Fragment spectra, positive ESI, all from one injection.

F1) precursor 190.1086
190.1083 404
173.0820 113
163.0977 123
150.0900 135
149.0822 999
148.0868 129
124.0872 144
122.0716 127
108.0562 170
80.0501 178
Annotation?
Fragments: 149.0822 C7H9N4+, 80.0501 C5H6N+. Ion formula C9H12N5+; adduct and structure open. tR 698 s.

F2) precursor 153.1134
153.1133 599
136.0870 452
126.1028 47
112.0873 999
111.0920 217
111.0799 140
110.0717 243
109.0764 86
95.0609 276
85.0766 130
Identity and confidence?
Assigned ions: 136.0870 C7H10N3+, 112.0873 C5H10N3+, 95.0609 C5H7N2+. Ion formula C7H13N4+; adduct and structure open. tR 699 s.

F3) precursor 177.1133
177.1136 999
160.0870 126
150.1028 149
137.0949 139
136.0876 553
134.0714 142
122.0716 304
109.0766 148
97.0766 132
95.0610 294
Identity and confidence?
Assigned ions: 136.0876 C7H10N3+, 122.0716 C6H8N3+. Ion formula C9H13N4+; adduct and structure open. tR 699 s.

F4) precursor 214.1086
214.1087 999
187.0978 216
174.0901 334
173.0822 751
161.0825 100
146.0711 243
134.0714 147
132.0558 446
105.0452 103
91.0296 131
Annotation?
Fragment formulas: 187.0978 C10H11N4+, 173.0822 C9H9N4+, 146.0711 C8H8N3+, 132.0558 C7H6N3+. Ion formula C11H12N5+; adduct and structure open. tR 700 s.

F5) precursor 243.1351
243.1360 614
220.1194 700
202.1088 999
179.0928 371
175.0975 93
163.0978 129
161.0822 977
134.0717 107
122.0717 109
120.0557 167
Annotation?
Ion formula C12H15N6+; adduct and structure open. Another ion of the same compound would help confirm this. tR 700 s.

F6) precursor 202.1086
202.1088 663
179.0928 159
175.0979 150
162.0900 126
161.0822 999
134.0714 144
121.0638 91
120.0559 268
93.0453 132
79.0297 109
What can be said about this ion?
Fragment formulas: 175.0979 C9H11N4+, 161.0822 C8H9N4+, 134.0714 C7H8N3+, 120.0559 C6H6N3+. Ion formula C10H12N5+; adduct and structure open. tR 700 s.

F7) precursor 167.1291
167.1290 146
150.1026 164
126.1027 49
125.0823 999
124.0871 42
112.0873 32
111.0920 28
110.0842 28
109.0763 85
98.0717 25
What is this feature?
Assigned ions: 150.1026 C8H12N3+, 126.1027 C6H12N3+, 125.0823 C5H9N4+, 109.0763 C6H9N2+. Likely formula C8H14N4 ([M+H]+, ion C8H15N4+). tR 701 s.

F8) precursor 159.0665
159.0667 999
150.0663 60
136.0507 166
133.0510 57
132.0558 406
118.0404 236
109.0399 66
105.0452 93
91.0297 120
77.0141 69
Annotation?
Peaks explained: 132.0558 C7H6N3+, 118.0404 C6H4N3+, 91.0297 C5H3N2+. Ion formula C8H7N4+; adduct and structure open. tR 701 s.

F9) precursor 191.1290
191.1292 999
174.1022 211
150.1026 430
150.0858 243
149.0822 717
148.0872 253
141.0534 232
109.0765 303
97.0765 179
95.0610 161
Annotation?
Assigned ions: 150.1026 C8H12N3+, 149.0822 C7H9N4+. Ion formula C10H15N4+; adduct and structure open. tR 701 s.

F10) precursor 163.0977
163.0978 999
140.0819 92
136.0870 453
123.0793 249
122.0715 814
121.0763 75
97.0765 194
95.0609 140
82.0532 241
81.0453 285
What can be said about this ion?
Ion formula C8H11N4+; adduct and structure open. tR 703 s.

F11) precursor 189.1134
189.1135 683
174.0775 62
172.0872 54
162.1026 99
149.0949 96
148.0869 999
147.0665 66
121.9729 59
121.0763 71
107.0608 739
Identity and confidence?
Fragment formulas: 172.0872 C10H10N3+, 162.1026 C9H12N3+, 148.0869 C8H10N3+, 147.0665 C7H7N4+, 121.0763 C7H9N2+, 107.0608 C6H7N2+. Ion formula C10H13N4+; adduct and structure open. tR 703 s.

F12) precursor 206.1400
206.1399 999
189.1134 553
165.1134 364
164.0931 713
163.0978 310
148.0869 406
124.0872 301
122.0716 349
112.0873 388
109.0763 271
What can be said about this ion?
Assigned ions: 189.1134 C10H13N4+, 164.0931 C7H10N5+, 148.0869 C8H10N3+, 112.0873 C5H10N3+. Ion formula C10H16N5+; adduct and structure open. tR 703 s.

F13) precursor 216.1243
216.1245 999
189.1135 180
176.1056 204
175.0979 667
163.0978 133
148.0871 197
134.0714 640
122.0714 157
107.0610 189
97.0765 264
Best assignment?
Ion formula C11H14N5+; adduct and structure open. tR 704 s.

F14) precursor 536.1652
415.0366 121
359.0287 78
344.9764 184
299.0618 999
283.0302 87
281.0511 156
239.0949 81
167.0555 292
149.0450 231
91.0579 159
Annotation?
Not annotated. tR 705 s.

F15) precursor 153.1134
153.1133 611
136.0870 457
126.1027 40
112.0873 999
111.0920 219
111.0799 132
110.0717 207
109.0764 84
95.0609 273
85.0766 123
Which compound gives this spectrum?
Fragments: 136.0870 C7H10N3+, 112.0873 C5H10N3+, 111.0920 C6H11N2+, 95.0609 C5H7N2+. Ion formula C7H13N4+; adduct and structure open. tR 705 s.

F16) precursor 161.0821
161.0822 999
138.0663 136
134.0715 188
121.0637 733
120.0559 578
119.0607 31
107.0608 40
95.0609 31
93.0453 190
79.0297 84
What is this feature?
Fragments: 120.0559 C6H6N3+, 93.0453 C5H5N2+. Ion formula C8H9N4+; adduct and structure open. tR 705 s.

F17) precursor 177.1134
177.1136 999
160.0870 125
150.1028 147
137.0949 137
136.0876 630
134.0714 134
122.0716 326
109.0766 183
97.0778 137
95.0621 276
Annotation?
Peaks explained: 136.0876 C7H10N3+, 122.0716 C6H8N3+, 109.0766 C6H9N2+. Ion formula C9H13N4+; adduct and structure open. tR 705 s.

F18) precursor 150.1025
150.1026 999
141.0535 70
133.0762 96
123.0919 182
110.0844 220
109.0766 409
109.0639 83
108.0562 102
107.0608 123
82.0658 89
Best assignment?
Fragment formulas: 133.0762 C8H9N2+, 123.0919 C7H11N2+, 109.0766 C6H9N2+, 108.0562 C5H6N3+, 107.0608 C6H7N2+, 82.0658 C5H8N+. Ion formula C8H12N3+; adduct and structure open. tR 706 s.

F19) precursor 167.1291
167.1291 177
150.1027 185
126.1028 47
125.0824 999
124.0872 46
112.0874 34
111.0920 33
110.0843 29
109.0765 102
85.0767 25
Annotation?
Peaks explained: 150.1027 C8H12N3+, 126.1028 C6H12N3+, 125.0824 C5H9N4+, 124.0872 C6H10N3+, 109.0765 C6H9N2+. Likely formula C8H14N4 ([M+H]+, ion C8H15N4+). tR 707 s.

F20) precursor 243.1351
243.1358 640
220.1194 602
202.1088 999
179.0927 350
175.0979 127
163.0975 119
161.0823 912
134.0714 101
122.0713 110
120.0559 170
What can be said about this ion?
Ion formula C12H15N6+; adduct and structure open. Another ion of the same compound would help confirm this. tR 707 s.

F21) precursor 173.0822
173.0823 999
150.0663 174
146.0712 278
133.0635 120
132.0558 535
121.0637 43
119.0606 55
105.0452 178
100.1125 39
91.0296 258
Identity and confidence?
Fragments: 146.0712 C8H8N3+, 132.0558 C7H6N3+, 105.0452 C6H5N2+, 91.0296 C5H3N2+. Ion formula C9H9N4+; adduct and structure open. tR 707 s.

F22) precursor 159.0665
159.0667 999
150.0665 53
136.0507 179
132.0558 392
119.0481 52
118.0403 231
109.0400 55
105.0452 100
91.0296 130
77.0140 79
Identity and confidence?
Peaks explained: 132.0558 C7H6N3+, 118.0403 C6H4N3+. Ion formula C8H7N4+; adduct and structure open. tR 707 s.

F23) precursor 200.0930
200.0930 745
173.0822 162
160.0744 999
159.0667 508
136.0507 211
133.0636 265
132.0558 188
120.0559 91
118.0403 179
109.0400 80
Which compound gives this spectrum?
Fragment formulas: 173.0822 C9H9N4+, 159.0667 C8H7N4+, 132.0558 C7H6N3+, 120.0559 C6H6N3+, 118.0403 C6H4N3+. Ion formula C10H10N5+; adduct and structure open. tR 708 s.

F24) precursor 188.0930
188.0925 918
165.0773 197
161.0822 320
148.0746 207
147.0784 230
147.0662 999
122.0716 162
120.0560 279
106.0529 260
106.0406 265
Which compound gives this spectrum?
Ion formula C9H10N5+; adduct and structure open. tR 708 s.

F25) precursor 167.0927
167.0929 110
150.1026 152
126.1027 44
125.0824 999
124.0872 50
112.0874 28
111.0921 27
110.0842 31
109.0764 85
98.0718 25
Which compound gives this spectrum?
Fragment formulas: 125.0824 C5H9N4+, 124.0872 C6H10N3+, 109.0764 C6H9N2+. Likely formula C7H10N4O ([M+H]+, ion C7H11N4O+). tR 708 s.
Chance of each structure for C7H10N4O [M+H]+: 0.06 CC(=O)Nc1nc(C)nc(C)n1 (in silico); 0.05 CC(=O)Nc1nnc(C)c(C)n1 (in silico); 0.04 N-[6-(methylamino)pyrimidin-4-yl]acetamide, CNc1cc(NC(C)=O)ncn1; 0.85 none of these

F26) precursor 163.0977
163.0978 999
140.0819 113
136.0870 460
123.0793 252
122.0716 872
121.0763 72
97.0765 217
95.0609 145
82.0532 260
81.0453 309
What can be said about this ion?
Fragment formulas: 136.0870 C7H10N3+, 122.0716 C6H8N3+. Ion formula C8H11N4+; adduct and structure open. tR 709 s.

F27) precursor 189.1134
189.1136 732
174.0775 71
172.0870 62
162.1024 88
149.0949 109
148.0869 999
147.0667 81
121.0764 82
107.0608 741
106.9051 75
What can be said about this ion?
Ion formula C10H13N4+; adduct and structure open. tR 710 s.

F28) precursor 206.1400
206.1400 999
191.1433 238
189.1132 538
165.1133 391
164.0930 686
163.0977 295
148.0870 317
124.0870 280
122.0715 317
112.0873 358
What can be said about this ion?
Peaks explained: 189.1132 C10H13N4+, 165.1133 C8H13N4+, 164.0930 C7H10N5+, 112.0873 C5H10N3+. Ion formula C10H16N5+; adduct and structure open. tR 710 s.

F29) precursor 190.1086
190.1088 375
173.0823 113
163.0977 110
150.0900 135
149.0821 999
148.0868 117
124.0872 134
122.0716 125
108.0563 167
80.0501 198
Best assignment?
Assigned ions: 149.0821 C7H9N4+, 148.0868 C8H10N3+, 124.0872 C6H10N3+, 122.0716 C6H8N3+, 108.0563 C5H6N3+, 80.0501 C5H6N+. Ion formula C9H12N5+; adduct and structure open. tR 711 s.

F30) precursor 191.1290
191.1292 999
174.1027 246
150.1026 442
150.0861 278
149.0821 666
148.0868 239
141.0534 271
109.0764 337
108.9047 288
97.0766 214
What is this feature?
Fragments: 150.1026 C8H12N3+, 149.0821 C7H9N4+. Ion formula probably C10H15N4+. tR 711 s.

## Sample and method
Mass spectrometer: Q Exactive
Study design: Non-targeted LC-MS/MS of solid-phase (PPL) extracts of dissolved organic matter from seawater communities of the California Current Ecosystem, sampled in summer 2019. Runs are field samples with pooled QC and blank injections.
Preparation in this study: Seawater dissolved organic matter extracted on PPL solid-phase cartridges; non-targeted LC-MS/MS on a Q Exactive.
Sample: run type: pooled QC
Data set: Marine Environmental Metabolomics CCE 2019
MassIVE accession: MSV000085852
